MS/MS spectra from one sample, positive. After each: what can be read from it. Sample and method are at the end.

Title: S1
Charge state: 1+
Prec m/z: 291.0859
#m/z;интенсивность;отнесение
83.059;66;
94.037;80;
98.966;82;
119.049;75;C8H7O+
123.044;413;C7H7O2+
127.043;62;
129.089;68;
139.038;1000;C7H7O3+
140.044;119;
143.074;55;
145.051;68;
147.046;135;
148.043;57;
151.038;59;C8H7O3+
153.052;62;
161.061;217;C10H9O2+
163.038;59;C9H7O3+
165.055;155;C9H9O3+
166.060;71;
169.049;75;C8H9O4+
177.055;57;
179.071;80;C10H11O3+
189.057;128;
197.076;55;
204.073;73;
205.086;126;
207.067;256;C11H11O4+ (C4H4O2 lost)
213.054;57;
221.191;62;
227.046;55;
253.006;57;
257.141;57;
259.009;57;
273.076;123;
283.065;68;
291.086;390;C15H15O6+ (precursor)
Annotation: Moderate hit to epicatechin, Oc1cc(O)c2c(c1)OC(c1ccc(O)c(O)c1)C(O)C2; C15H14O6 as [M+H]+. The formula is firmer than the structure. Ambiguous: 3`,4,4`,5,7-Pentahydroxyflavan (Oc1cc(O)c2c(c1)OC(c1ccc(O)c(O)c1)CC2O) fits too. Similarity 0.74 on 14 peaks. Eluted at 2.0 min.

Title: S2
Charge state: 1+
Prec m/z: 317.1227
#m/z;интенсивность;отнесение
115.036;59;
133.049;57;C5H9O4+
167.072;196;
170.056;73;
175.038;60;
177.050;59;
178.061;153;
179.065;69;
180.041;65;
181.087;91;C10H13O3+
182.057;396;
185.080;141;C9H13O4+
194.057;587;
195.064;75;C10H11O4+
197.080;533;C10H13O4+
203.068;86;
209.081;1000;C11H13O4+
210.085;157;
219.068;63;
219.101;121;C13H15O3+ (CH6O5 lost)
220.071;93;
223.096;117;C12H15O4+ (C2H6O4 lost)
227.092;524;C11H15O5+ (C3H6O3 lost)
228.092;81;
234.088;69;
235.097;133;C13H15O4+ (CH6O4 lost)
236.100;67;
251.089;219;C13H15O5+ (CH6O3 lost)
253.104;136;
263.091;314;C14H15O5+ (3 H2O lost)
264.091;67;
281.102;614;C14H17O6+ (2 H2O lost)
282.105;176;
299.112;180;C14H19O7+ (H2O lost)
300.111;66;
317.126;98;C14H21O8+ (precursor)
Annotation: The ion is C14H21O8+. May be an in-source fragment. Eluted at 2.3 min.

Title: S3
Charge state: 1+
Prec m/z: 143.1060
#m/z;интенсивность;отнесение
88.930;139;
97.101;550;C7H13+ (CH2O2 lost)
100.043;86;
106.965;159;
107.087;430;C8H11+ (2 H2O lost)
108.088;159;
125.096;940;C8H13O+ (H2O lost)
143.106;1000;C8H15O2+ (precursor)
Annotation: The ion is C8H15O2+. Eluted at 1.3 min.

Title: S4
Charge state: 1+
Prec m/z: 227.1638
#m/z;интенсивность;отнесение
85.064;83;C5H9O+
93.072;49;C7H9+
97.068;51;
97.103;91;C7H13+
99.045;113;C5H7O2+
99.079;77;C6H11O+
105.070;51;C8H9+
109.101;181;C8H13+
121.061;49;
121.100;52;C9H13+
123.047;52;
123.080;65;C8H11O+
125.095;248;C8H13O+
127.073;54;
127.112;274;C8H15O+
128.118;52;
131.092;52;
133.102;93;C10H13+ (C3H10O3 lost)
135.083;47;
140.003;60;
149.135;69;
151.113;240;C10H15O+ (C3H8O2 lost)
152.113;49;
153.088;49;
157.120;51;
168.157;49;
169.119;86;
173.131;93;C13H17+ (3 H2O lost)
188.089;70;
189.111;52;
191.144;232;C13H19O+ (2 H2O lost)
209.091;51;
209.155;1000;C13H21O2+ (H2O lost)
210.159;85;
212.072;60;
227.164;711;C13H23O3+ (precursor)
Annotation: The ion is C13H23O3+. Eluted at 3.0 min.

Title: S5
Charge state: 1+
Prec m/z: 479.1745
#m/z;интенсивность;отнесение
87.044;68;C4H7O2+
97.029;81;C5H5O2+
115.040;97;C5H7O3+
133.050;249;C5H9O4+
153.054;109;C8H9O3+
154.062;58;
166.059;57;
167.070;207;C9H11O3+
168.075;77;
170.058;118;
178.063;152;
181.088;78;C10H13O3+
182.057;83;
183.066;78;C9H11O4+
185.081;946;C9H13O4+
186.084;75;
194.058;380;
195.065;112;C10H11O4+
197.081;370;C10H13O4+
209.080;1000;C11H13O4+
210.082;143;
211.086;61;
219.100;58;C13H15O3+
221.083;97;C12H13O4+
223.098;61;C12H15O4+
227.091;730;C11H15O5+
228.093;108;
251.092;276;C13H15O5+
263.090;172;C14H15O5+
264.095;86;
281.102;564;C14H17O6+
282.100;62;
293.100;56;
299.113;320;C14H19O7+
311.114;104;C15H19O7+
317.125;114;
Annotation: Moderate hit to Kelampayoside A, COc1cc(OC2OC(COC3OCC(O)(CO)C3O)C(O)C(O)C2O)cc(OC)c1OC; C20H30O13 as [M+H]+. The formula is firmer than the structure. The spectrum does not separate it from 2-[(3,4,5-trihydroxyoxan-2-yl)oxymethyl]-6-(3,4,5-trimethoxyphenoxy)oxane-3,4,5-triol (COc1cc(OC2OC(COC3OCC(O)C(O)C3O)C(O)C(O)C2O)cc(OC)c1OC). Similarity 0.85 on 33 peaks. Eluted at 2.3 min.

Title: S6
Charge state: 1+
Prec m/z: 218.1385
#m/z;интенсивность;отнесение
92.056;67;
93.074;52;
95.047;67;C6H7O+
97.099;73;
99.043;58;C5H7O2+
110.014;76;
113.057;63;
119.086;73;C9H11+ (CH9NO4 lost)
123.080;65;C8H11O+ (C2H9NO3 lost)
125.059;97;C7H9O2+ (C3H11NO2 lost)
137.036;80;
137.094;76;C9H13O+ (CH7NO3 lost)
141.099;78;
144.081;52;
155.114;54;
159.049;63;
165.092;123;C10H13O2+ (2 H2O + NH3 lost)
169.104;48;
170.154;50;
172.137;54;
178.960;41;
181.121;48;
181.881;28;
183.062;71;
183.101;1000;C10H15O3+ (H2O + NH3 lost)
183.142;56;
183.167;73;
184.078;58;
184.107;119;
185.118;43;
198.181;32;
201.112;145;C10H17O4+ (NH3 lost)
208.100;73;
218.139;43;C10H20NO4+ (precursor)
Annotation: The ion is C10H20NO4+. Eluted at 2.0 min.

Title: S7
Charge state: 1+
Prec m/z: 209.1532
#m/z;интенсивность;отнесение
83.051;76;
99.044;458;C5H7O2+
99.082;229;C6H11O+
101.085;254;
105.036;271;
106.038;169;
107.084;212;C8H11+
108.055;178;
109.101;195;C8H13+
111.084;220;
121.102;254;C9H13+ (C4H8O2 lost)
122.108;288;
127.079;229;
127.111;246;C8H15O+ (C5H6O lost)
133.103;153;C10H13+ (C3H8O2 lost)
147.113;246;
149.063;525;
151.114;297;C10H15O+ (C3H6O lost)
151.143;102;
153.092;763;C9H13O2+ (C4H8 lost)
163.149;203;C12H19+ (CH2O2 lost)
165.052;203;
165.127;1000;C11H17O+ (C2H4O lost)
167.151;169;
174.131;178;
177.055;127;
191.142;237;C13H19O+ (H2O lost)
192.103;144;
209.154;924;C13H21O2+ (precursor)
Annotation: The ion is C13H21O2+. Eluted at 3.5 min.

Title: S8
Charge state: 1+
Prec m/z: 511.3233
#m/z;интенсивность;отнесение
97.072;24;
131.049;34;
155.054;26;
155.076;25;
156.099;28;
179.069;27;
181.049;190;
199.075;25;
206.118;27;
208.144;25;
209.130;25;
212.061;27;
213.060;32;
249.150;37;
265.142;31;
266.148;27;
267.158;1000;
267.231;27;
268.164;167;
268.194;28;
269.159;46;C11H25O7+
283.112;38;
289.114;25;
292.146;25;
294.178;23;
303.088;25;
331.129;26;
343.106;58;
376.240;28;
379.162;25;
445.210;34;
449.059;33;
449.156;33;
484.120;25;
485.168;27;
487.144;28;
Annotation: The ion is C26H48NaO8+. Eluted at 2.9 min.

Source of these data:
Organism or sample type: Homo sapiens
Mass spectrometer: maXis
Study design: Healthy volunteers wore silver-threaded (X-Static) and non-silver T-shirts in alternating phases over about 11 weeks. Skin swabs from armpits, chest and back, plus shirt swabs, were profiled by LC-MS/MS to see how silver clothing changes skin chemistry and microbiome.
Clinical group: healthy
Method: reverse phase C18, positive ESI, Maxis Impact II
Material: skin swab, armpit
Time: Week 9
Project: Lululemon clothes study
Accession: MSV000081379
